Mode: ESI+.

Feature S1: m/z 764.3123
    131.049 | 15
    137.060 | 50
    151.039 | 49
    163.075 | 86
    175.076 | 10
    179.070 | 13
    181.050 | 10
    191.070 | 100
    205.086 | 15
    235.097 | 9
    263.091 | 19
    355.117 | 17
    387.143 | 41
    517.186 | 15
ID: Ion C37H50NO16+, likely [M+NH4]+ of C37H46O16; structure open. Class: Lignan glycosides. Confidence 1.00. Retention time: 5.1 min.
Peaks:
  131.049: C9H7O+
  137.060: C8H9O2+
  151.039: C8H7O3+
  163.075: C10H11O2+
  175.076: C11H11O2+
  179.070: C10H11O3+
  181.050: C9H9O4+
  191.070: C11H11O3+
  205.086: C12H13O3+
  235.097: C13H15O4+
  263.091: C14H15O5+
  387.143: C21H23O7+

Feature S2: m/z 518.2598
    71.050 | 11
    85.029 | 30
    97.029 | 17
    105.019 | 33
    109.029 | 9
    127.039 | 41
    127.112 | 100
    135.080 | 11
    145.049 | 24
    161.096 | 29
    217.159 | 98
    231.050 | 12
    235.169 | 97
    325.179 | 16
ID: Ion C24H40NO11+, likely [M+NH4]+ of C24H36O11; structure open. Class: Prenol lipids. Confidence 0.99. Retention time: 5.2 min.
Peaks:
  71.050: C4H7O+
  85.029: C4H5O2+
  97.029: C5H5O2+
  105.019: C3H5O4+
  109.029: C6H5O2+
  127.039: C6H7O3+
  127.112: C8H15O+
  135.080: C9H11O+
  145.049: C6H9O4+
  161.096: C11H13O+
  217.159: C15H21O+
  231.050: C9H11O7+
  235.169: C15H23O2+

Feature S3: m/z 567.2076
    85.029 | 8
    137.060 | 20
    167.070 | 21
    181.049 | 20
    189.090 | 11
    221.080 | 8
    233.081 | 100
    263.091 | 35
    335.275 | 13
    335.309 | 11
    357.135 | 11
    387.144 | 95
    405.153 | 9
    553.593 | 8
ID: Ion C27H35O13+, likely [M+H]+ of C27H34O13; structure open. Class: Lignan glycosides. Confidence 0.97. Retention time: 4.6 min.
Peaks:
  85.029: C4H5O2+
  137.060: C8H9O2+
  167.070: C9H11O3+
  181.049: C9H9O4+
  221.080: C12H13O4+
  233.081: C13H13O4+
  263.091: C14H15O5+
  387.144: C21H23O7+ (loss of C6H12O6)
Candidates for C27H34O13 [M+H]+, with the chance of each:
  19% Fraxiresinol 1-O-glucoside, COc1cc(C2OCC3(OC4OC(CO)C(O)C(O)C4O)C(c4cc(OC)c(O)c(OC)c4)OCC23)ccc1O
  3% COc1cc(CC2C(=O)OCC2C(O)c2cc(OC)c(OC3OC(CO)C(O)C(O)C3O)c(OC)c2)ccc1O
  78% other

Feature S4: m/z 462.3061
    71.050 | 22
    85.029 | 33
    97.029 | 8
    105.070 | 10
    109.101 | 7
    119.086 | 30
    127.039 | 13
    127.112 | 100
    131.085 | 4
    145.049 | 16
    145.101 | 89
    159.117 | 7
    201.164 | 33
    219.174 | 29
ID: Ion C23H44NO8+, likely [M+NH4]+ of C23H40O8; structure open. Confidence 0.91. Retention time: 4.8 min.
Peaks:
  71.050: C4H7O+
  85.029: C4H5O2+
  97.029: C5H5O2+
  105.070: C8H9+
  109.101: C8H13+
  119.086: C9H11+
  127.039: C6H7O3+
  127.112: C8H15O+
  131.085: C10H11+
  145.049: C6H9O4+
  145.101: C11H13+
  159.117: C12H15+
  201.164: C15H21+
  219.174: C15H23O+

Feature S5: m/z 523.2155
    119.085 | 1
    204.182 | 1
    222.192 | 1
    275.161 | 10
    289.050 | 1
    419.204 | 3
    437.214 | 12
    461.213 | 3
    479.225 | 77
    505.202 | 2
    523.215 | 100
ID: Ion C24H36NaO11+, likely [M+Na]+ of C24H36O11; structure open. Confidence 0.97. Retention time: 4.9 min.
Peaks:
  275.161: C15H24NaO3+
  437.214: C21H34NaO8+ (loss of C3H2O3)
  479.225: C23H36NaO9+ (loss of CO2)
  523.215: precursor

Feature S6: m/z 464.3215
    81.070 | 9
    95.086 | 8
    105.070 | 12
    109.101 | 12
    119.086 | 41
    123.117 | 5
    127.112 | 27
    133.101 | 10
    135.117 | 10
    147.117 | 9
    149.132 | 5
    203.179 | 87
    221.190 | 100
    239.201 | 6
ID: Composition C23H46NO8+; not identified further. Confidence 0.95. Retention time: 5.3 min.
Peaks:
  81.070: C6H9+
  95.086: C7H11+
  105.070: C8H9+
  109.101: C8H13+
  119.086: C9H11+
  123.117: C9H15+
  127.112: C8H15O+
  133.101: C10H13+
  135.117: C10H15+
  147.117: C11H15+
  149.132: C11H17+
  203.179: C15H23+
  221.190: C15H25O+
  239.201: C15H27O2+

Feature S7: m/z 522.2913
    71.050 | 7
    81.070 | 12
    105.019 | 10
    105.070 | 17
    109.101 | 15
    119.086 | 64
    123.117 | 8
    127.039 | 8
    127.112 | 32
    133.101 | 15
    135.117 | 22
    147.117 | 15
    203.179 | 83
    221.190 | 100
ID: Ion C24H44NO11+, likely [M+NH4]+ of C24H40O11; structure open. Confidence 0.94. Retention time: 4.9 min.
Peaks:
  71.050: C4H7O+
  81.070: C6H9+
  105.019: C3H5O4+
  105.070: C8H9+
  109.101: C8H13+
  119.086: C9H11+
  123.117: C9H15+
  127.039: C6H7O3+
  127.112: C8H15O+
  133.101: C10H13+
  135.117: C10H15+
  147.117: C11H15+
  203.179: C15H23+
  221.190: C15H25O+

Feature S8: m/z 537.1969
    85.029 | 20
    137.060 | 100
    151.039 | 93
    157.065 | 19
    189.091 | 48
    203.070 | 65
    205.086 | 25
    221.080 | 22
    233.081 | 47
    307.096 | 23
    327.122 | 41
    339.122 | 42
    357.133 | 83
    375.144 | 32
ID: Ion C26H33O12+, likely [M+H]+ of C26H32O12; structure open. Class: Lignan glycosides. Confidence 0.97. Retention time: 4.6 min.
Peaks:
  85.029: C4H5O2+
  137.060: C8H9O2+
  151.039: C8H7O3+
  157.065: C11H9O+
  189.091: C12H13O2+
  203.070: C12H11O3+
  205.086: C12H13O3+
  221.080: C12H13O4+
  233.081: C13H13O4+
  339.122: C20H19O5+ (loss of C6H14O7)
  357.133: C20H21O6+ (loss of C6H12O6)
  375.144: C20H23O7+ (loss of C6H10O5)
Candidates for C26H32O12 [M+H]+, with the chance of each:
  22% 1-Hydroxypinoresinol 1-O-glucoside, COc1cc(C2OCC3(OC4OC(CO)C(O)C(O)C4O)C(c4ccc(O)c(OC)c4)OCC23)ccc1O
  7% COc1cc(C2OCC(C(=O)c3ccc(OC4OC(CO)C(O)C(O)C4O)c(OC)c3)C2CO)ccc1O
  71% other

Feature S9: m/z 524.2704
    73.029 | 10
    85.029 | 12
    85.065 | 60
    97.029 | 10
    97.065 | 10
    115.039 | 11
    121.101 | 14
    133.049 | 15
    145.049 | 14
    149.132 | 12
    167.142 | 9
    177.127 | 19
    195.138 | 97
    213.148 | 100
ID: Ion C23H42NO12+, likely [M+NH4]+ of C23H38O12; structure open. Confidence 0.98. Retention time: 4.8 min.
Peaks:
  73.029: C3H5O2+
  85.029: C4H5O2+
  85.065: C5H9O+
  97.029: C5H5O2+
  97.065: C6H9O+
  115.039: C5H7O3+
  121.101: C9H13+
  133.049: C5H9O4+
  145.049: C6H9O4+
  149.132: C11H17+
  167.142: C11H19O+
  177.127: C12H17O+
  195.138: C12H19O2+
  213.148: C12H21O3+

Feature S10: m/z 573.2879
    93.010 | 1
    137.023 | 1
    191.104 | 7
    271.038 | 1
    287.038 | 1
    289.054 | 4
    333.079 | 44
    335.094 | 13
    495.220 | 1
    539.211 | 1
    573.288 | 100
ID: Ion C26H46NaO12+, likely [M+Na]+ of C26H46O12; structure open. Confidence 0.94. Retention time: 4.7 min.
Peaks:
  191.104: C10H16NaO2+
  289.054: C9H14NaO9+
  333.079: C11H18NaO10+
  573.288: precursor

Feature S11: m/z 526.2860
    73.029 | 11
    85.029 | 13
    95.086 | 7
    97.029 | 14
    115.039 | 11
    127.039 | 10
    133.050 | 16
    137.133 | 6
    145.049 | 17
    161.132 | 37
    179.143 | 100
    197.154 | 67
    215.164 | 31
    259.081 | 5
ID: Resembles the [M+NH4]+ spectrum of a known compound (CC(C=CC1(O)C(C)CC(=O)CC1(C)C)OC1OC(COC2OCC(O)C(O)C2O)C(O)C(O)C1O, m/z 538.2858); the precursor differs by -C. That gives C23H40O12 ([M+NH4]+). Treat the relationship as a lead only. Retention time: 5.1 min.
Peaks:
  73.029: C3H5O2+
  85.029: C4H5O2+
  95.086: C7H11+
  97.029: C5H5O2+
  115.039: C5H7O3+
  133.050: C5H9O4+
  137.133: C10H17+
  161.132: C12H17+
  179.143: C12H19O+
  197.154: C12H21O2+
  259.081: C11H15O7+

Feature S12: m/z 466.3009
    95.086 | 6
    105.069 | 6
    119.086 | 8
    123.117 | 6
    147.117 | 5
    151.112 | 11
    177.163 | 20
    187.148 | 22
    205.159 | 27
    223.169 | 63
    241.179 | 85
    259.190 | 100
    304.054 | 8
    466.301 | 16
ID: Level 3: related to the [M+NH4]+ ion of 13-oxo-7-[3,4,5-trihydroxy-6-(methoxymethyl)oxan-2-yl]oxytetradecanoic acid, COCC1OC(OC(CCCCCC(C)=O)CCCCCC(=O)O)C(O)C(O)C1O, with +CH2 (+14.0157 Da). That gives C22H40O9 ([M+NH4]+). The scaffold is a hypothesis. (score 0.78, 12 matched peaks). Retention time: 4.7 min.
Peaks:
  95.086: C7H11+
  105.069: C8H9+
  119.086: C9H11+
  123.117: C9H15+
  147.117: C11H15+
  177.163: C13H21+
  187.148: C14H19+
  205.159: C14H21O+
  223.169: C14H23O2+
  241.179: C14H25O3+
  259.190: C14H27O4+
  466.301: precursor

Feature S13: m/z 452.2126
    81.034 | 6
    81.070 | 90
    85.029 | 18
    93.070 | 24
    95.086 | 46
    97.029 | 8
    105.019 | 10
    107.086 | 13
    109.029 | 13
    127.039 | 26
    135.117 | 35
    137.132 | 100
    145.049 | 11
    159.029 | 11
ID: Ion C19H34NO11+, likely [M+NH4]+ of C19H30O11; structure open. Confidence 0.98. Retention time: 5.1 min.
Peaks:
  81.034: C5H5O+
  81.070: C6H9+
  85.029: C4H5O2+
  93.070: C7H9+
  95.086: C7H11+
  97.029: C5H5O2+
  105.019: C3H5O4+
  107.086: C8H11+
  109.029: C6H5O2+
  127.039: C6H7O3+
  135.117: C10H15+
  137.132: C10H17+
  145.049: C6H9O4+
  159.029: C6H7O5+

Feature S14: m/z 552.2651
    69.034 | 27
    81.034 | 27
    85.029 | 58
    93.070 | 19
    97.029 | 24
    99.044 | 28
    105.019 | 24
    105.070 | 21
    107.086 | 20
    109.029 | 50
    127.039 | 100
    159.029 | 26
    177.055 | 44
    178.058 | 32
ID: Ion C24H42NO13+, likely [M+NH4]+ of C24H38O13; structure open. Confidence 1.00. Retention time: 5.1 min.
Peaks:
  69.034: C4H5O+
  81.034: C5H5O+
  85.029: C4H5O2+
  93.070: C7H9+
  97.029: C5H5O2+
  99.044: C5H7O2+
  105.019: C3H5O4+
  105.070: C8H9+
  107.086: C8H11+
  109.029: C6H5O2+
  127.039: C6H7O3+
  159.029: C6H7O5+
  177.055: C10H9O3+

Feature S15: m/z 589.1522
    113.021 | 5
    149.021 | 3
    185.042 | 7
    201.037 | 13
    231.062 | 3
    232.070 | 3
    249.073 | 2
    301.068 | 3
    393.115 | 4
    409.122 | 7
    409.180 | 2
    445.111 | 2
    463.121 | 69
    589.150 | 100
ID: Ion C26H30NaO14+, likely [M+Na]+ of C26H30O14; structure open. Confidence 0.97. Retention time: 4.5 min.
Peaks:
  113.021: C3H6NaO3+
  149.021: C6H6NaO3+
  185.042: C6H10NaO5+
  201.037: C6H10NaO6+
  231.062: C11H12NaO4+
  393.115: C17H22NaO9+ (loss of C9H8O5)
  463.121: C20H24NaO11+ (loss of C6H6O3)
  589.150: precursor

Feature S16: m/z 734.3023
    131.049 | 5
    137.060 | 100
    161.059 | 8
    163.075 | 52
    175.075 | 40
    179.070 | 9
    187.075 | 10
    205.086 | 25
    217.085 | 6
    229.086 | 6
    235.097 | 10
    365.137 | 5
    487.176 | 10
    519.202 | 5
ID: Ion C36H48NO15+, likely [M+NH4]+ of C36H44O15; structure open. Confidence 0.97. Retention time: 4.9 min.
Peaks:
  131.049: C9H7O+
  137.060: C8H9O2+
  161.059: C10H9O2+
  163.075: C10H11O2+
  175.075: C11H11O2+
  179.070: C10H11O3+
  187.075: C12H11O2+
  205.086: C12H13O3+
  217.085: C13H13O3+
  229.086: C14H13O3+
  235.097: C13H15O4+

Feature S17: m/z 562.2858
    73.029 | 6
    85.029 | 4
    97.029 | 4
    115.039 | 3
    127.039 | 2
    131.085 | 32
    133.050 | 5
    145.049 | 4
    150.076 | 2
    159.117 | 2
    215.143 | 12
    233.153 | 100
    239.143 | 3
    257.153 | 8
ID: Ion C26H44NO12+, likely [M+NH4]+ of C26H40O12; structure open. Confidence 0.99. Retention time: 4.7 min.
Peaks:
  73.029: C3H5O2+
  131.085: C10H11+
  133.050: C5H9O4+
  145.049: C6H9O4+
  215.143: C15H19O+
  233.153: C15H21O2+
  257.153: C17H21O2+

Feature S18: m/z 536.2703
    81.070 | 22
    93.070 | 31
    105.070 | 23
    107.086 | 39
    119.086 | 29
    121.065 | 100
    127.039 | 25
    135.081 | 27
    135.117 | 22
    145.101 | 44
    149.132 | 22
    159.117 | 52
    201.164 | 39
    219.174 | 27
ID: Ion C24H42NO12+, likely [M+NH4]+ of C24H38O12; structure open. Confidence 0.95. Retention time: 4.7 min.
Peaks:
  81.070: C6H9+
  93.070: C7H9+
  105.070: C8H9+
  107.086: C8H11+
  119.086: C9H11+
  121.065: C8H9O+
  127.039: C6H7O3+
  135.081: C9H11O+
  135.117: C10H15+
  145.101: C11H13+
  149.132: C11H17+
  159.117: C12H15+
  201.164: C15H21+
  219.174: C15H23O+

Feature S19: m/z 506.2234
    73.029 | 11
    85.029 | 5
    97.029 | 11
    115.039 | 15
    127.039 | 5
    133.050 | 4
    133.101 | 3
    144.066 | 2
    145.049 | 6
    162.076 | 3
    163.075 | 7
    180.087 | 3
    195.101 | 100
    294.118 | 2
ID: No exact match. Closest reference: Gaultherin, COC(=O)c1ccccc1OC1OC(COC2OCC(O)C(O)C2O)C(O)C(O)C1O ([M+NH4]+ 464.1763), shifted by +42.0470 (+C3H6). Likely C22H32O12, observed as [M+NH4]+. The link is tentative. Retention time: 4.8 min.
Peaks:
  73.029: C3H5O2+
  85.029: C4H5O2+
  97.029: C5H5O2+
  115.039: C5H7O3+
  127.039: C6H7O3+
  133.050: C5H9O4+
  145.049: C6H9O4+
  163.075: C10H11O2+
  195.101: C11H15O3+

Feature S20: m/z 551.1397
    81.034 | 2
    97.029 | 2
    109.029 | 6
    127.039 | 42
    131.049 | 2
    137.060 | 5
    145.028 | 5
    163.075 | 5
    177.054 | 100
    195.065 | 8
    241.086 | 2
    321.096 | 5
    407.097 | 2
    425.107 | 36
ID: Ion C25H27O14+, likely [M+H]+ of C25H26O14; structure open. Confidence 0.99. Retention time: 5.1 min.
Peaks:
  109.029: C6H5O2+
  127.039: C6H7O3+
  137.060: C8H9O2+
  145.028: C9H5O2+
  163.075: C10H11O2+
  177.054: C10H9O3+
  195.065: C10H11O4+
  425.107: C19H21O11+ (loss of C6H6O3)

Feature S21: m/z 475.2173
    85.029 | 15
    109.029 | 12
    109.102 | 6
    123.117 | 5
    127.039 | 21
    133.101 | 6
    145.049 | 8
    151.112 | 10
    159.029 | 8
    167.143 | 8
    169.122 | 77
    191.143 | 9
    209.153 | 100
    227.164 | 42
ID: Composition C22H35O11+; not identified further. Confidence 0.93. Retention time: 4.5 min.
Peaks:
  85.029: C4H5O2+
  109.029: C6H5O2+
  109.102: C8H13+
  123.117: C9H15+
  127.039: C6H7O3+
  133.101: C10H13+
  145.049: C6H9O4+
  151.112: C10H15O+
  159.029: C6H7O5+
  167.143: C11H19O+
  169.122: C10H17O2+
  191.143: C13H19O+
  209.153: C13H21O2+
  227.164: C13H23O3+

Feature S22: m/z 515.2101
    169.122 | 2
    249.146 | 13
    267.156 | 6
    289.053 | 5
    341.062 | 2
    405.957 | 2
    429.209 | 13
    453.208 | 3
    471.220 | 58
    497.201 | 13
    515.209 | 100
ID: Ion C22H36NaO12+, likely [M+Na]+ of C22H36O12; structure open. Confidence 0.96. Retention time: 4.5 min.
Peaks:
  249.146: C13H22NaO3+
  267.156: C13H24NaO4+
  289.053: C9H14NaO9+
  429.209: C19H34NaO9+ (loss of C3H2O3)
  471.220: C21H36NaO10+ (loss of CO2)
  497.201: C22H34NaO11+ (loss of H2O)
  515.209: precursor

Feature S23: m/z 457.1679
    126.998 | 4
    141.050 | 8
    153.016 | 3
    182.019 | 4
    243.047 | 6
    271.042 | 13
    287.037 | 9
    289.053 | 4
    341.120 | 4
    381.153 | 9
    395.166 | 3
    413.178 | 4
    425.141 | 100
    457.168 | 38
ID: Ion C19H30NaO11+, likely [M+Na]+ of C19H30O11; structure open. Confidence 0.98. Retention time: 5.1 min.
Peaks:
  243.047: C8H12NaO7+
  271.042: C9H12NaO8+ (loss of C10H18O3)
  287.037: C9H12NaO9+ (loss of C10H18O2)
  381.153: C17H26NaO8+ (loss of C2H4O3)
  425.141: C18H26NaO10+ (loss of CH4O)
  457.168: precursor

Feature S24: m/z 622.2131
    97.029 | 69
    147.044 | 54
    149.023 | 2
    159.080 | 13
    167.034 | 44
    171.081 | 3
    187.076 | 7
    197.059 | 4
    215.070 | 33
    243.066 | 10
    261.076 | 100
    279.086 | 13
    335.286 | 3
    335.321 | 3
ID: Ion C29H36NO14+, likely [M+NH4]+ of C29H32O14; structure open. Class: Cinnamic acids and derivatives. Confidence 0.98. Retention time: 4.9 min.
Peaks:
  97.029: C5H5O2+
  147.044: C9H7O2+
  159.080: C11H11O+
  167.034: C8H7O4+
  187.076: C12H11O2+
  215.070: C13H11O3+
  243.066: C14H11O4+
  261.076: C14H13O5+
  279.086: C14H15O6+

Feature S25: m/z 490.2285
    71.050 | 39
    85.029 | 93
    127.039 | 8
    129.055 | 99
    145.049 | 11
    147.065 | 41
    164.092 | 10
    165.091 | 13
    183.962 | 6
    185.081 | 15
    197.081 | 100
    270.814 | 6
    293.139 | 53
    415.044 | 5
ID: Ion C22H36NO11+, likely [M+NH4]+ of C22H32O11; structure open. Confidence 0.99. Retention time: 4.8 min.
Peaks:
  71.050: C4H7O+
  85.029: C4H5O2+
  127.039: C6H7O3+
  129.055: C6H9O3+
  145.049: C6H9O4+
  147.065: C6H11O4+
  164.092: C6H14NO4+
  165.091: C10H13O2+
  185.081: C9H13O4+
  197.081: C10H13O4+
  293.139: C16H21O5+ (loss of C6H15NO6)

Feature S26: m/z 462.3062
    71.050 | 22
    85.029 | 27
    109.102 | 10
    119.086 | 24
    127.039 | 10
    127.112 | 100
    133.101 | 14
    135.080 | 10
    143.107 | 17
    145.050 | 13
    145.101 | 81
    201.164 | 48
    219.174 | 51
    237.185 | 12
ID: Ion C23H44NO8+, likely [M+NH4]+ of C23H40O8; structure open. Confidence 0.93. Retention time: 5.1 min.
Peaks:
  71.050: C4H7O+
  85.029: C4H5O2+
  109.102: C8H13+
  119.086: C9H11+
  127.039: C6H7O3+
  127.112: C8H15O+
  133.101: C10H13+
  135.080: C9H11O+
  143.107: C8H15O2+
  145.050: C6H9O4+
  145.101: C11H13+
  201.164: C15H21+
  219.174: C15H23O+
  237.185: C15H25O2+

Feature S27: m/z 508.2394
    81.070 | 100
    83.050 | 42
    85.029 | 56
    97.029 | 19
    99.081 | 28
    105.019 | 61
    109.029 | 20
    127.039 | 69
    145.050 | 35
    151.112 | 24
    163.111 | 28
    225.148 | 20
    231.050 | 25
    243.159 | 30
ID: Ion C22H38NO12+, likely [M+NH4]+ of C22H34O12; structure open. Confidence 0.93. Retention time: 4.8 min.
Peaks:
  81.070: C6H9+
  83.050: C5H7O+
  85.029: C4H5O2+
  97.029: C5H5O2+
  99.081: C6H11O+
  105.019: C3H5O4+
  109.029: C6H5O2+
  127.039: C6H7O3+
  145.050: C6H9O4+
  151.112: C10H15O+
  163.111: C11H15O+
  225.148: C13H21O3+
  231.050: C9H11O7+
  243.159: C13H23O4+

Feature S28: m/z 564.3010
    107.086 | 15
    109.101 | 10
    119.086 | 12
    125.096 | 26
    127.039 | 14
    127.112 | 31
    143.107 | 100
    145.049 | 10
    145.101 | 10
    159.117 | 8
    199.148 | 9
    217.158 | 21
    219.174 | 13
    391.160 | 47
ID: Ion C26H46NO12+, likely [M+NH4]+ of C26H42O12; structure open. Confidence 0.92. Retention time: 5.3 min.
Peaks:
  107.086: C8H11+
  109.101: C8H13+
  119.086: C9H11+
  125.096: C8H13O+
  127.039: C6H7O3+
  127.112: C8H15O+
  143.107: C8H15O2+
  145.049: C6H9O4+
  145.101: C11H13+
  159.117: C12H15+
  199.148: C15H19+
  217.158: C15H21O+
  219.174: C15H23O+
  391.160: C17H27O10+ (loss of C9H19NO2)

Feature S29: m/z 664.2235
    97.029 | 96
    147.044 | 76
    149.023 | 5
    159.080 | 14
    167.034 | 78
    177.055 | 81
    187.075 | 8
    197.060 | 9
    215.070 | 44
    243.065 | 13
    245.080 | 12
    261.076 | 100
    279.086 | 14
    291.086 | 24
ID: Ion C31H38NO15+, likely [M+NH4]+ of C31H34O15; structure open. Confidence 0.91. Retention time: 5.1 min.
Peaks:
  97.029: C5H5O2+
  147.044: C9H7O2+
  149.023: C8H5O3+
  159.080: C11H11O+
  167.034: C8H7O4+
  177.055: C10H9O3+
  187.075: C12H11O2+
  197.060: C13H9O2+
  215.070: C13H11O3+
  243.065: C14H11O4+
  261.076: C14H13O5+
  279.086: C14H15O6+
  291.086: C15H15O6+

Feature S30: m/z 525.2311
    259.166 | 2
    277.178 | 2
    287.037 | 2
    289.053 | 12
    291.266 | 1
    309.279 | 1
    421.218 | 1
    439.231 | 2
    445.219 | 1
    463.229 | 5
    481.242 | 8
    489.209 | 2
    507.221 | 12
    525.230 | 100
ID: Ion C24H38NaO11+, likely [M+Na]+ of C24H38O11; structure open. Confidence 0.91. Retention time: 4.9 min.
Peaks:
  259.166: C15H24NaO2+
  277.178: C15H26NaO3+
  287.037: C9H12NaO9+
  289.053: C9H14NaO9+
  309.279: C20H37O2+
  439.231: C21H36NaO8+ (loss of C3H2O3)
  445.219: C23H34NaO7+ (loss of CH4O4)
  463.229: C23H36NaO8+ (loss of CH2O3)
  481.242: C23H38NaO9+ (loss of CO2)
  507.221: C24H36NaO10+ (loss of H2O)
  525.230: precursor

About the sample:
Source: Paeonia
MS platform: Orbitrap Fusion
This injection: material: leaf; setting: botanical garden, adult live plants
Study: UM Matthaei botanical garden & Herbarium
